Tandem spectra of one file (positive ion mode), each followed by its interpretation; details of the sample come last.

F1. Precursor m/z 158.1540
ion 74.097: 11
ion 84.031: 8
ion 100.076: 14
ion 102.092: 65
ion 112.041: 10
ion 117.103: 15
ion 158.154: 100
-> C9H20NO+; most likely C9H19NO as [M+H]+. No structure assigned. Confidence 0.93. tR 11.3 min. Energy setting: 30.
Possible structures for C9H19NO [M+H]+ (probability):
8% isovaleryl diethylamide, CCN(CC)C(=O)CC(C)C
4% N,N-diethylpentanamide, CCCCC(=O)N(CC)CC
3% N-(2-methylpropyl)pentanamide, CCCCC(=O)NCC(C)C
85% other
Peak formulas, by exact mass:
m/z 74.097 C4H12N+ loss of C5H8O
m/z 100.076 C5H10NO+ loss of C4H10
m/z 102.092 C5H12NO+ loss of C4H8
m/z 158.154 C9H20NO+ precursor

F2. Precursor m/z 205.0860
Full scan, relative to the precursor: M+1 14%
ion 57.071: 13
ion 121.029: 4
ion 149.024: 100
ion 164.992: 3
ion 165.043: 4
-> Ion formula C12H13O3+; adduct and structure open. Confidence 1.00. tR 11.3 min. Energy setting: 30.
Possible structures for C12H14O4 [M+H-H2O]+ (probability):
27% Diethyl phthalate, CCOC(=O)c1ccccc1C(=O)OCC
7% Monobutyl phthalate, CCCCOC(=O)c1ccccc1C(=O)O
66% other
Peak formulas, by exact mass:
m/z 57.071 C4H9+
m/z 121.029 C7H5O2+ loss of C5H8O
m/z 149.024 C8H5O3+ loss of C4H8

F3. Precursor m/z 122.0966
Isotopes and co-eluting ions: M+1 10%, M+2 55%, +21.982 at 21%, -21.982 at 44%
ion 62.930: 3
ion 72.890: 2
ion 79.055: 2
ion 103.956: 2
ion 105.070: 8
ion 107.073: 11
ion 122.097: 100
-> C8H12N+; most likely C8H11N as [M+H]+. No structure assigned. Confidence 0.99. tR 11.4 min. Energy setting: 30.
Possible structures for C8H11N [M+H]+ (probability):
41% 2,5-Xylidine, Cc1ccc(C)c(N)c1
14% 3,4-Dimethylaniline, Cc1ccc(N)cc1C
12% 3,5-Xylidine, Cc1cc(C)cc(N)c1
11% 2,4-Dimethylaniline, Cc1ccc(N)c(C)c1
22% other
Peak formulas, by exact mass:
m/z 79.055 C6H7+ loss of C2H5N
m/z 105.070 C8H9+ loss of NH3
m/z 107.073 C7H9N+•
m/z 122.097 C8H12N+ precursor

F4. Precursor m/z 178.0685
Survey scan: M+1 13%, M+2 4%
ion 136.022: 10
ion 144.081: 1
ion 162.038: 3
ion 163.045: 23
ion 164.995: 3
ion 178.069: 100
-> C10H12NS+; most likely C10H11NS as [M+H]+. No structure assigned. Confidence 0.96. tR 11.3 min. Energy setting: 30.
Possible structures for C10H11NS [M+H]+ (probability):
7% 2-propan-2-yl-1,3-benzothiazole, CC(C)c1nc2ccccc2s1
4% 2-propan-2-ylthieno[2,3-b]pyridine, CC(C)c1cc2cccnc2s1
89% other
Peak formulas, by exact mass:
m/z 136.022 C7H6NS+ loss of C3H6
m/z 144.081 C10H10N+ loss of H2S
m/z 162.038 C9H8NS+ loss of CH4
m/z 163.045 C9H9NS+•
m/z 178.069 C10H12NS+ precursor

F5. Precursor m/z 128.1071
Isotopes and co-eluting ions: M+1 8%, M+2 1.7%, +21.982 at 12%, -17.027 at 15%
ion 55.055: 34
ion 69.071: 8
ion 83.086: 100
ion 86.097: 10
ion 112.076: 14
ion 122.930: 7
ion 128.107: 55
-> Ion formula C7H14NO+; adduct and structure open. Confidence 1.00. tR 11.4 min. Energy setting: 30.
Peak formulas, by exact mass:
m/z 55.055 C4H7+ loss of C3H7NO
m/z 69.071 C5H9+ loss of C2H5NO
m/z 83.086 C6H11+ loss of CH3NO
m/z 86.097 C5H12N+ loss of C2H2O
m/z 112.076 C6H10NO+ loss of CH4
m/z 128.107 C7H14NO+ precursor

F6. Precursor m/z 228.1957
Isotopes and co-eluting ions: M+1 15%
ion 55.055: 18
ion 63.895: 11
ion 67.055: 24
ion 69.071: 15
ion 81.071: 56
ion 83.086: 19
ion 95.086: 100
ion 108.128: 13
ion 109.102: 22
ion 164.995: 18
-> Ion formula C13H26NO2+; adduct and structure open. Confidence 1.00. tR 11.4 min. Energy setting: 30.
Peak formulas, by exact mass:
m/z 55.055 C4H7+
m/z 67.055 C5H7+
m/z 69.071 C5H9+
m/z 81.071 C6H9+
m/z 83.086 C6H11+
m/z 95.086 C7H11+
m/z 109.102 C8H13+

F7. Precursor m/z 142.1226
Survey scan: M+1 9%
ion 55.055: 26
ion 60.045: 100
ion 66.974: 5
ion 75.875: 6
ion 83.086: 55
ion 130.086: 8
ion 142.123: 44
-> C8H16NO+; most likely C8H15NO as [M+H]+. No structure assigned. Confidence 0.90. tR 11.3 min. Energy setting: 30.
Possible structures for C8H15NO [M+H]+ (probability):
47% N-Cyclohexylacetamide, CC(=O)NC1CCCCC1
53% other
Peak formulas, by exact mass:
m/z 55.055 C4H7+ loss of C4H9NO
m/z 60.045 C2H6NO+ loss of C6H10
m/z 83.086 C6H11+ loss of C2H5NO
m/z 142.123 C8H16NO+ precursor

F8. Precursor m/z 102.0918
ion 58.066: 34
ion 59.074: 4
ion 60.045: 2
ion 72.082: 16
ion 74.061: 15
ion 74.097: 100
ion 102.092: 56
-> Ion formula C5H12NO+; adduct and structure open. Confidence 0.94. tR 11.4 min. Energy setting: 30.
Peak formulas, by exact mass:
m/z 58.066 C3H8N+ loss of C2H4O
m/z 72.082 C4H10N+ loss of CH2O
m/z 74.061 C3H8NO+ loss of C2H4
m/z 74.097 C4H12N+ loss of CO
m/z 102.092 C5H12NO+ precursor

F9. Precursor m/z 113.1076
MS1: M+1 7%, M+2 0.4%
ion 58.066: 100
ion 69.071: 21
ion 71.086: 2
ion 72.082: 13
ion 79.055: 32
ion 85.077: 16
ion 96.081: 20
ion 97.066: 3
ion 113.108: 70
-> C6H13N2+; most likely C6H12N2 as [M+H]+. No structure assigned. Confidence 0.73. tR 11.4 min. Energy setting: 30.
Peak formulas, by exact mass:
m/z 58.066 C3H8N+ loss of C3H5N
m/z 69.071 C5H9+ loss of CH4N2
m/z 72.082 C4H10N+ loss of C2H3N
m/z 85.077 C4H9N2+ loss of C2H4
m/z 96.081 C6H10N+ loss of NH3
m/z 113.108 C6H13N2+ precursor

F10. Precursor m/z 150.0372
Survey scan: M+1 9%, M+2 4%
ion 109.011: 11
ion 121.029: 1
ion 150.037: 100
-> Ion formula C8H8NS+; adduct and structure open. Likely class: Benzothiazoles. Confidence 1.00. tR 11.4 min. Energy setting: 30.
Peak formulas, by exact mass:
m/z 109.011 C6H5S+ loss of C2H3N
m/z 150.037 C8H8NS+ precursor

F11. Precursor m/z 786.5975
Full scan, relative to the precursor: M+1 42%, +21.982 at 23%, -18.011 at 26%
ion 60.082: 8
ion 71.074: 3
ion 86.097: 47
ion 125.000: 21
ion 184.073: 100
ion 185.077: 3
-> phosphatidylcholine; PC 36:2; C44H84NO8P; [M+H]+. tR 11.3 min. Energy setting: 30.
Peak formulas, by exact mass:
m/z 60.082 C3H10N+
m/z 86.097 C5H12N+
m/z 125.000 C2H6O4P+
m/z 184.073 C5H15NO4P+

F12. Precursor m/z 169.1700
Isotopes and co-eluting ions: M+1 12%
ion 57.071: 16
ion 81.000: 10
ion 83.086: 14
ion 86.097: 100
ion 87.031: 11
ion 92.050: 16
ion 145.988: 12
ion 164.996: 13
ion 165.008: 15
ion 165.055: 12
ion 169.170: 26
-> Ion formula C10H21N2+; adduct and structure open. Confidence 0.99. tR 11.3 min. Energy setting: 30.
Peak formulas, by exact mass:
m/z 57.071 C4H9+
m/z 83.086 C6H11+ loss of C4H10N2
m/z 86.097 C5H12N+ loss of C5H9N
m/z 169.170 C10H21N2+ precursor

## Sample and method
Organism: Homo sapiens
MS platform: Thermo Q Exactive Orbitrap
Sample: method: positive mode, reversed phase; strain: 5637 bladder cancer cell line; material: cultured cells; time: 24 h; treatment: Hypoxia plus glucose restriction; sample source: T24 cells
Title: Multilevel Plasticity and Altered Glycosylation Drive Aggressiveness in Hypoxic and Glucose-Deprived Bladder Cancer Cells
